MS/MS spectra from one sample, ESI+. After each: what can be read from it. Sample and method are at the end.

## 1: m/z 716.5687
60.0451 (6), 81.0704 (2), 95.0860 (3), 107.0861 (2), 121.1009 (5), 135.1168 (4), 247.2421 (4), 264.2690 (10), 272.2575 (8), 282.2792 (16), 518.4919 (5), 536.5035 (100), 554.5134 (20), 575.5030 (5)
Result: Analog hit: HexCer 34:0;O4 | [M+H]+ | delta -18.0106 | -H2O. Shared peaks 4, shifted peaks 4. Ion formula C40H78NO9+. The formula is firmer than the structure. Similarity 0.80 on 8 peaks. tR 7.4 min.
Fragment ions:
- 554.5134 = C34H68NO4+
- 536.5035 = C34H66NO3+
- 518.4919 = C34H64NO2+
- 282.2792 = C18H36NO+
- 264.2690 = C18H34N+
- 247.2421 = C18H31+

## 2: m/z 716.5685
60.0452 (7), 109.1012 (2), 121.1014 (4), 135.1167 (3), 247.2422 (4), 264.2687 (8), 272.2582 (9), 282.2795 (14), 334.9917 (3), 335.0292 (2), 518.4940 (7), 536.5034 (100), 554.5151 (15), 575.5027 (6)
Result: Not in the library, but it fragments like HexCer 34:0;O4 offset by -18.0106 = -H2O. (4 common, 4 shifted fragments) That gives C40H78NO9+. The scaffold is a hypothesis. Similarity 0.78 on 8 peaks. tR 7.4 min.
Fragment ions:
- 536.5034 = C34H66NO3+
- 518.4940 = C34H64NO2+
- 282.2795 = C18H36NO+
- 272.2582 = C16H34NO2+
- 264.2687 = C18H34N+
- 247.2422 = C18H31+

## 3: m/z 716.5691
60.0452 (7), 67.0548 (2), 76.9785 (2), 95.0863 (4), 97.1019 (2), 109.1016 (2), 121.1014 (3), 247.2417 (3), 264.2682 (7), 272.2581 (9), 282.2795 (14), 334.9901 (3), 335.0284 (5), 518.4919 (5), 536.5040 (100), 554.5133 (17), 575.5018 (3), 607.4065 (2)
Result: Composition C40H78NO9+; not identified further. Likely class: Sphingolipids. tR 7.3 min.
Fragment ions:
- 554.5133 = C34H68NO4+
- 536.5040 = C34H66NO3+
- 518.4919 = C34H64NO2+
- 282.2795 = C18H36NO+
- 272.2581 = C16H34NO2+
- 264.2682 = C18H34N+
- 60.0452 = C2H6NO+

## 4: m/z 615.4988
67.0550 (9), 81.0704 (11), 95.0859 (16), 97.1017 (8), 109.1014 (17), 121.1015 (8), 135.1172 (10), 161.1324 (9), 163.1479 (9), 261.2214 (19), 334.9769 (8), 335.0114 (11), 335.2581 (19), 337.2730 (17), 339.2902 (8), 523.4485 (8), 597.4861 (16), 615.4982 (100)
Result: Likely formula C39H66O5 ([M+H]+, ion C39H67O5+). Likely class: Glycerolipids. tR 7.5 min.
Fragment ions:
- 615.4982 = C39H67O5+ precursor
- 597.4861 = C39H65O4+ loss of H2O
- 339.2902 = C21H39O3+
- 337.2730 = C21H37O3+
- 335.2581 = C21H35O3+
- 261.2214 = C18H29O+
- 163.1479 = C12H19+
- 161.1324 = C12H17+
- 135.1172 = C10H15+
- 121.1015 = C9H13+
- 109.1014 = C8H13+
- 97.1017 = C7H13+
- 95.0859 = C7H11+
- 81.0704 = C6H9+
- 67.0550 = C5H7+

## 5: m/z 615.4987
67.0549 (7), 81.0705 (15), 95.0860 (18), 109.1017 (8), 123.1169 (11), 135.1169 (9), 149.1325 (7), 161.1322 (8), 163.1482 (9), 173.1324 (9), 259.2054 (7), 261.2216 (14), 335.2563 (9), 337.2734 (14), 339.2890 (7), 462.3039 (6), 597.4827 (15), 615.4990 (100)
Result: Likely formula C39H66O5 ([M+H]+, ion C39H67O5+). Likely class: Glycerolipids. tR 7.5 min.
Fragment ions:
- 615.4990 = C39H67O5+ precursor
- 339.2890 = C21H39O3+
- 337.2734 = C21H37O3+
- 261.2216 = C18H29O+
- 259.2054 = C18H27O+
- 173.1324 = C13H17+
- 163.1482 = C12H19+
- 161.1322 = C12H17+
- 149.1325 = C11H17+
- 135.1169 = C10H15+
- 123.1169 = C9H15+
- 109.1017 = C8H13+
- 95.0860 = C7H11+
- 81.0705 = C6H9+
- 67.0549 = C5H7+

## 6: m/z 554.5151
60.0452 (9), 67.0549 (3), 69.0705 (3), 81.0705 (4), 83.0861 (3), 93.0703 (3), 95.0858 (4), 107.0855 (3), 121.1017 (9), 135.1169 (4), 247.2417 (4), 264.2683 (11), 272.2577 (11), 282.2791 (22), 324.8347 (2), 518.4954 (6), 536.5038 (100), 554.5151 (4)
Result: Composition C34H68NO4+; not identified further. Likely class: Sphingolipids. tR 7.4 min.
Fragment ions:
- 554.5151 = C34H68NO4+ precursor
- 536.5038 = C34H66NO3+ loss of H2O
- 282.2791 = C18H36NO+
- 272.2577 = C16H34NO2+
- 264.2683 = C18H34N+
- 247.2417 = C18H31+
- 135.1169 = C10H15+
- 121.1017 = C9H13+
- 95.0858 = C7H11+
- 81.0705 = C6H9+
- 60.0452 = C2H6NO+

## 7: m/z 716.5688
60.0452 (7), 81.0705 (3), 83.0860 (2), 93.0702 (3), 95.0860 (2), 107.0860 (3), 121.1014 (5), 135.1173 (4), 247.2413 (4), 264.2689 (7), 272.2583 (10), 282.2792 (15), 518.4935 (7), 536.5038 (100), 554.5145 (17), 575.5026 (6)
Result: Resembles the [M+H]+ spectrum of HexCer 34:0;O4 (m/z 734.5777); the precursor differs by -H2O. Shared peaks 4, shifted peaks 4. That gives C40H78NO9+. The scaffold is a hypothesis. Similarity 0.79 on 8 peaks. tR 7.4 min.
Fragment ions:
- 536.5038 = C34H66NO3+
- 518.4935 = C34H64NO2+
- 282.2792 = C18H36NO+
- 272.2583 = C16H34NO2+
- 264.2689 = C18H34N+
- 247.2413 = C18H31+

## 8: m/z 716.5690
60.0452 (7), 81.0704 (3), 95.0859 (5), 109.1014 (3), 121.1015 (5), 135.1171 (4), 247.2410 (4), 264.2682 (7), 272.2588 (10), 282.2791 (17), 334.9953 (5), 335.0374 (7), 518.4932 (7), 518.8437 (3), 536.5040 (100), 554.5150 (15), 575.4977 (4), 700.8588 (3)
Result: Composition C40H78NO9+; not identified further. Likely class: Sphingolipids. tR 7.3 min.
Fragment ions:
- 554.5150 = C34H68NO4+
- 536.5040 = C34H66NO3+
- 518.4932 = C34H64NO2+
- 282.2791 = C18H36NO+
- 272.2588 = C16H34NO2+
- 264.2682 = C18H34N+
- 135.1171 = C10H15+
- 121.1015 = C9H13+
- 95.0859 = C7H11+
- 60.0452 = C2H6NO+

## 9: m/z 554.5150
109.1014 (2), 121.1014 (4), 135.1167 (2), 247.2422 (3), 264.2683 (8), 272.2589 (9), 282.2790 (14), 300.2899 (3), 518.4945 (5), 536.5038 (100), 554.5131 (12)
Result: Composition C34H68NO4+; not identified further. Likely class: Sphingolipids. tR 7.4 min.
Fragment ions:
- 554.5131 = C34H68NO4+ precursor
- 536.5038 = C34H66NO3+ loss of H2O
- 518.4945 = C34H64NO2+ loss of 2 H2O
- 282.2790 = C18H36NO+
- 272.2589 = C16H34NO2+
- 264.2683 = C18H34N+

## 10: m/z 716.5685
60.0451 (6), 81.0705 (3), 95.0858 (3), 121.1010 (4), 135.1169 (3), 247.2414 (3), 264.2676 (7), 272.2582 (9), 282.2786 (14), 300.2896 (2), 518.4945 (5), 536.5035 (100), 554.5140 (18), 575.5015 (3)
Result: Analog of HexCer 34:0;O4; mass difference -18.0106, -H2O. 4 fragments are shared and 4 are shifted. That gives C40H78NO9+. Most simply water lost: an anhydro form, or an in-source dehydration ion of the same compound, position undetermined. Treat the relationship as a lead only. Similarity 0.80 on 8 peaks. tR 7.4 min.
Fragment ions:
- 554.5140 = C34H68NO4+
- 536.5035 = C34H66NO3+
- 518.4945 = C34H64NO2+
- 300.2896 = C18H38NO2+
- 282.2786 = C18H36NO+
- 272.2582 = C16H34NO2+
- 247.2414 = C18H31+

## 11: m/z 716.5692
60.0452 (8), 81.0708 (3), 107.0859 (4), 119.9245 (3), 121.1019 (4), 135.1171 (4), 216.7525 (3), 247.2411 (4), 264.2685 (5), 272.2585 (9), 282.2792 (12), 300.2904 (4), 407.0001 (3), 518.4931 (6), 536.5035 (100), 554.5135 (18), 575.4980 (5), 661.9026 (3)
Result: Level 3: related to HexCer 34:0;O4, with -H2O (-18.0106 Da). (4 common, 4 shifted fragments) That gives C40H78NO9+. The scaffold is a hypothesis. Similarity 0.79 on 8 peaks. tR 7.3 min.
Fragment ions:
- 554.5135 = C34H68NO4+
- 536.5035 = C34H66NO3+
- 518.4931 = C34H64NO2+
- 300.2904 = C18H38NO2+
- 282.2792 = C18H36NO+
- 272.2585 = C16H34NO2+
- 264.2685 = C18H34N+

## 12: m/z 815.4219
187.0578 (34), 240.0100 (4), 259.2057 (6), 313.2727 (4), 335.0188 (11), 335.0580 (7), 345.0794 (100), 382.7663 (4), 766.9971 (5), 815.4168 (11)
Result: Unknown. tR 7.3 min.

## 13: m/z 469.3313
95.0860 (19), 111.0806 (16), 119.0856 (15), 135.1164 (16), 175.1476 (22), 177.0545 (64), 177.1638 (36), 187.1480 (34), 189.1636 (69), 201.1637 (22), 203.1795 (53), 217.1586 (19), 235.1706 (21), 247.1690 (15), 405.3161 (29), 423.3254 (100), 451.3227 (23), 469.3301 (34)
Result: Composition C30H45O4+; not identified further. Likely class: Prenol lipids. tR 7.1 min.
Fragment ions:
- 469.3301 = C30H45O4+ precursor
- 423.3254 = C29H43O2+ loss of CH2O2
- 405.3161 = C29H41O+ loss of CH2O2 + H2O
- 247.1690 = C16H23O2+
- 217.1586 = C15H21O+
- 203.1795 = C15H23+
- 201.1637 = C15H21+
- 189.1636 = C14H21+
- 187.1480 = C14H19+
- 177.1638 = C13H21+
- 177.0545 = C10H9O3+
- 175.1476 = C13H19+
- 135.1164 = C10H15+
- 119.0856 = C9H11+
- 111.0806 = C7H11O+
- 95.0860 = C7H11+

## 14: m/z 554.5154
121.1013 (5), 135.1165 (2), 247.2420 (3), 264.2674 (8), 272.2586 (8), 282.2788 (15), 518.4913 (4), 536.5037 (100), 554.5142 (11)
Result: Composition C34H68NO4+; not identified further. Likely class: Sphingolipids. tR 7.4 min.
Fragment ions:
- 554.5142 = C34H68NO4+ precursor
- 536.5037 = C34H66NO3+ loss of H2O
- 282.2788 = C18H36NO+
- 272.2586 = C16H34NO2+
- 121.1013 = C9H13+

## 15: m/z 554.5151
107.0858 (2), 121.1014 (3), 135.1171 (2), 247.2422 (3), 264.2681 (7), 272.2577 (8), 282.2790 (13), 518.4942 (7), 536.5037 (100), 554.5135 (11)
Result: Composition C34H68NO4+; not identified further. Likely class: Sphingolipids. tR 7.5 min.
Fragment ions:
- 554.5135 = C34H68NO4+ precursor
- 536.5037 = C34H66NO3+ loss of H2O
- 518.4942 = C34H64NO2+ loss of 2 H2O
- 282.2790 = C18H36NO+
- 272.2577 = C16H34NO2+
- 264.2681 = C18H34N+

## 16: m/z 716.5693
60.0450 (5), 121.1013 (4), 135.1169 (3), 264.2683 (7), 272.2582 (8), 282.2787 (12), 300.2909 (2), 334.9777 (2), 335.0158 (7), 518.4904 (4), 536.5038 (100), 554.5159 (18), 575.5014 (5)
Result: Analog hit: HexCer 34:0;O4 | [M+H]+ | delta -18.0106 | -H2O. (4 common, 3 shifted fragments) That gives C40H78NO9+. The formula is firmer than the structure. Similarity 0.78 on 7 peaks. tR 7.3 min.
Fragment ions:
- 536.5038 = C34H66NO3+
- 300.2909 = C18H38NO2+
- 282.2787 = C18H36NO+
- 272.2582 = C16H34NO2+
- 264.2683 = C18H34N+

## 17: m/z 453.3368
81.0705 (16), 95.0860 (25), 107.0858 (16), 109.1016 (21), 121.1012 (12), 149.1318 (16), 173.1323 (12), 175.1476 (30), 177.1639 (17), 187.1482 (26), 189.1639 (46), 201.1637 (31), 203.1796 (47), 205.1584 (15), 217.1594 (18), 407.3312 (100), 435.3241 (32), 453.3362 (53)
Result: Composition C30H45O3+; not identified further. Likely class: Prenol lipids. tR 7.3 min.
Fragment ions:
- 453.3362 = C30H45O3+ precursor
- 407.3312 = C29H43O+ loss of CH2O2
- 217.1594 = C15H21O+
- 205.1584 = C14H21O+
- 203.1796 = C15H23+
- 201.1637 = C15H21+
- 189.1639 = C14H21+
- 187.1482 = C14H19+
- 177.1639 = C13H21+
- 175.1476 = C13H19+
- 173.1323 = C13H17+
- 149.1318 = C11H17+
- 121.1012 = C9H13+
- 109.1016 = C8H13+
- 107.0858 = C8H11+
- 95.0860 = C7H11+
- 81.0705 = C6H9+

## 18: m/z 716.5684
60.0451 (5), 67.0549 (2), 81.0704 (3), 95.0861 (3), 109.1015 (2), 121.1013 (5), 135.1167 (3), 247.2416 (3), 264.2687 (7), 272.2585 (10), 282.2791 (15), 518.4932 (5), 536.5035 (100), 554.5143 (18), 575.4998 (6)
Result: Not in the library, but it fragments like HexCer 34:0;O4 offset by -18.0106 = -H2O. (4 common, 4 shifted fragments) That gives C40H78NO9+. The formula is firmer than the structure. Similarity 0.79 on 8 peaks. tR 7.5 min.
Fragment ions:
- 536.5035 = C34H66NO3+
- 518.4932 = C34H64NO2+
- 282.2791 = C18H36NO+
- 272.2585 = C16H34NO2+
- 264.2687 = C18H34N+
- 247.2416 = C18H31+

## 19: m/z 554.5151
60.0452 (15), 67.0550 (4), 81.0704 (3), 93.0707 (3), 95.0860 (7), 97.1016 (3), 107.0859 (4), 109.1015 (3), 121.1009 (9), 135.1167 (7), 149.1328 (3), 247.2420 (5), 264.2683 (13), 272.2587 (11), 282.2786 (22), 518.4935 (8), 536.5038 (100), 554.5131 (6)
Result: Composition C34H68NO4+; not identified further. Likely class: Sphingolipids. tR 7.5 min.
Fragment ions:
- 554.5131 = C34H68NO4+ precursor
- 536.5038 = C34H66NO3+ loss of H2O
- 518.4935 = C34H64NO2+ loss of 2 H2O
- 282.2786 = C18H36NO+
- 272.2587 = C16H34NO2+
- 264.2683 = C18H34N+
- 247.2420 = C18H31+
- 135.1167 = C10H15+
- 121.1009 = C9H13+
- 95.0860 = C7H11+
- 67.0550 = C5H7+
- 60.0452 = C2H6NO+

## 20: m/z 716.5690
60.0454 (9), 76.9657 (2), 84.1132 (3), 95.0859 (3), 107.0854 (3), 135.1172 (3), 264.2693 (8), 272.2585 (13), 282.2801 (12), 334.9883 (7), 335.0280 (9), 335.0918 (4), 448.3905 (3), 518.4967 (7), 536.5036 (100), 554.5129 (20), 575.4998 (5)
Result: Composition C40H78NO9+; not identified further. Likely class: Sphingolipids. tR 7.3 min.
Fragment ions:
- 554.5129 = C34H68NO4+
- 536.5036 = C34H66NO3+
- 282.2801 = C18H36NO+
- 272.2585 = C16H34NO2+
- 264.2693 = C18H34N+
- 60.0454 = C2H6NO+

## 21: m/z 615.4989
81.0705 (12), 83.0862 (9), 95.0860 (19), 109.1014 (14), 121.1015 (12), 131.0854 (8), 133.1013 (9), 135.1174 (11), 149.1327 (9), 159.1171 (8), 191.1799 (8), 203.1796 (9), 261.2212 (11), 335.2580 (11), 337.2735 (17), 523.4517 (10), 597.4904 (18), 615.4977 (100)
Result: Likely formula C39H66O5 ([M+H]+, ion C39H67O5+). Likely class: Glycerolipids. tR 7.5 min.
Fragment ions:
- 615.4977 = C39H67O5+ precursor
- 523.4517 = C36H59O2+ loss of C3H8O3
- 337.2735 = C21H37O3+
- 335.2580 = C21H35O3+
- 261.2212 = C18H29O+
- 203.1796 = C15H23+
- 191.1799 = C14H23+
- 159.1171 = C12H15+
- 149.1327 = C11H17+
- 135.1174 = C10H15+
- 133.1013 = C10H13+
- 131.0854 = C10H11+
- 121.1015 = C9H13+
- 109.1014 = C8H13+
- 95.0860 = C7H11+
- 83.0862 = C6H11+
- 81.0705 = C6H9+

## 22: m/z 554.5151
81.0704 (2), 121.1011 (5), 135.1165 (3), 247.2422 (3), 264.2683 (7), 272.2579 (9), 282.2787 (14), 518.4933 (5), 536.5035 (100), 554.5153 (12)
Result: Composition C34H68NO4+; not identified further. Likely class: Sphingolipids. tR 7.5 min.
Fragment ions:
- 554.5153 = C34H68NO4+ precursor
- 536.5035 = C34H66NO3+ loss of H2O
- 518.4933 = C34H64NO2+ loss of 2 H2O
- 282.2787 = C18H36NO+
- 272.2579 = C16H34NO2+
- 264.2683 = C18H34N+
- 121.1011 = C9H13+

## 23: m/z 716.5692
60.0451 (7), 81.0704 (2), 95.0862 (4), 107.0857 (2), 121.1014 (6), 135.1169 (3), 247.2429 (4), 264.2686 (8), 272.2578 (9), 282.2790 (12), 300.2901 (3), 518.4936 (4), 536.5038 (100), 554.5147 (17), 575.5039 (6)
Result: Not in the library, but it fragments like HexCer 34:0;O4 offset by -18.0106 = -H2O. 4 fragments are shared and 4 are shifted. Ion formula C40H78NO9+. The link is tentative. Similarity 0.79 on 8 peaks. tR 7.4 min.
Fragment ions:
- 536.5038 = C34H66NO3+
- 518.4936 = C34H64NO2+
- 300.2901 = C18H38NO2+
- 282.2790 = C18H36NO+
- 272.2578 = C16H34NO2+
- 264.2686 = C18H34N+
- 247.2429 = C18H31+

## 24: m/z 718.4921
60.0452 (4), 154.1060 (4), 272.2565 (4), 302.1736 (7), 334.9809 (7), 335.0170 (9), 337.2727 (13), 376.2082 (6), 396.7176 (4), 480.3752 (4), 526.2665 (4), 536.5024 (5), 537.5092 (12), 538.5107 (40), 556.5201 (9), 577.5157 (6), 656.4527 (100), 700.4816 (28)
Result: No confident match or formula. tR 7.4 min.

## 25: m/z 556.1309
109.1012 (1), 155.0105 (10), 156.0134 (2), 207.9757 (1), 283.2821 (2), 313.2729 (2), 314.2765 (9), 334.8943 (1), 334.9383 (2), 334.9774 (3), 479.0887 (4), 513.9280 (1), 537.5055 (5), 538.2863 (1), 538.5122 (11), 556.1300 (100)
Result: Unknown. tR 7.5 min.

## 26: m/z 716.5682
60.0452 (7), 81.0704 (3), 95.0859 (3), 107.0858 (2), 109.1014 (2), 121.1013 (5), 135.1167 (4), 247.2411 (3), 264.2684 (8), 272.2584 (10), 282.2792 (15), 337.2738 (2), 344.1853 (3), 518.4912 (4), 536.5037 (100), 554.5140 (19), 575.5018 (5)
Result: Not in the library, but it fragments like HexCer 34:0;O4 offset by -18.0106 = -H2O. (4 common, 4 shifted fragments) That gives C40H78NO9+. The link is tentative. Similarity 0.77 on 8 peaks. tR 7.5 min.
Fragment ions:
- 554.5140 = C34H68NO4+
- 536.5037 = C34H66NO3+
- 282.2792 = C18H36NO+
- 272.2584 = C16H34NO2+
- 264.2684 = C18H34N+

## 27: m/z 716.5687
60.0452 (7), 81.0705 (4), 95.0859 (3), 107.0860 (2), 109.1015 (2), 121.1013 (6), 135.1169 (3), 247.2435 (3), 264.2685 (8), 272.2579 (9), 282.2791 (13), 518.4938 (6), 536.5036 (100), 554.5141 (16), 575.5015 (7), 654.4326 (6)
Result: Composition C40H78NO9+; not identified further. Likely class: Sphingolipids. tR 7.4 min.
Fragment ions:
- 554.5141 = C34H68NO4+
- 536.5036 = C34H66NO3+
- 518.4938 = C34H64NO2+
- 282.2791 = C18H36NO+
- 272.2579 = C16H34NO2+
- 264.2685 = C18H34N+
- 121.1013 = C9H13+
- 81.0705 = C6H9+
- 60.0452 = C2H6NO+

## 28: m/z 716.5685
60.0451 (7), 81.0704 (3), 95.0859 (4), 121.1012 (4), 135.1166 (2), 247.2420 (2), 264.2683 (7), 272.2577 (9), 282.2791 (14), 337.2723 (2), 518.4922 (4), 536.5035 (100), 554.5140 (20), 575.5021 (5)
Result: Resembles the [M+H]+ spectrum of HexCer 34:0;O4 (m/z 734.5777); the precursor differs by -H2O. (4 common, 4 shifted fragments) That gives C40H78NO9+. The formula is firmer than the structure. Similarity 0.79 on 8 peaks. tR 7.5 min.
Fragment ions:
- 554.5140 = C34H68NO4+
- 536.5035 = C34H66NO3+
- 518.4922 = C34H64NO2+
- 282.2791 = C18H36NO+
- 272.2577 = C16H34NO2+
- 264.2683 = C18H34N+
- 247.2420 = C18H31+

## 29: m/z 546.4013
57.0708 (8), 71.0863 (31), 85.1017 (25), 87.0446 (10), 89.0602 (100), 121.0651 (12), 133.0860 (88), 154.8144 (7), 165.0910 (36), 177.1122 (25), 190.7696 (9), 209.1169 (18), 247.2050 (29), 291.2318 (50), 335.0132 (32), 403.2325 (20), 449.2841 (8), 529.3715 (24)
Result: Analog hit: Nonoxynol-9 | CCCCCCCCCc1ccc(OCCOCCOCCOCCOCCOCCOCCOCCOCCO)cc1 | [M+NH4]+ | delta -88.0524 | -C4H8O2. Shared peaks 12, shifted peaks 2. So [M+NH4]+ of C29H52O8. The formula is firmer than the structure. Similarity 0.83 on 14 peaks. tR 7.3 min.
Fragment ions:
- 403.2325 = C20H35O8+
- 291.2318 = C19H31O2+
- 247.2050 = C17H27O+
- 209.1169 = C12H17O3+
- 165.0910 = C10H13O2+
- 121.0651 = C8H9O+
- 87.0446 = C4H7O2+
- 85.1017 = C6H13+
- 71.0863 = C5H11+
- 57.0708 = C4H9+

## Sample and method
Organism or sample type: Celosia argentea
Instrument: Orbitrap Fusion
Material: flower
Setting: botanical garden, adult live plants
Title: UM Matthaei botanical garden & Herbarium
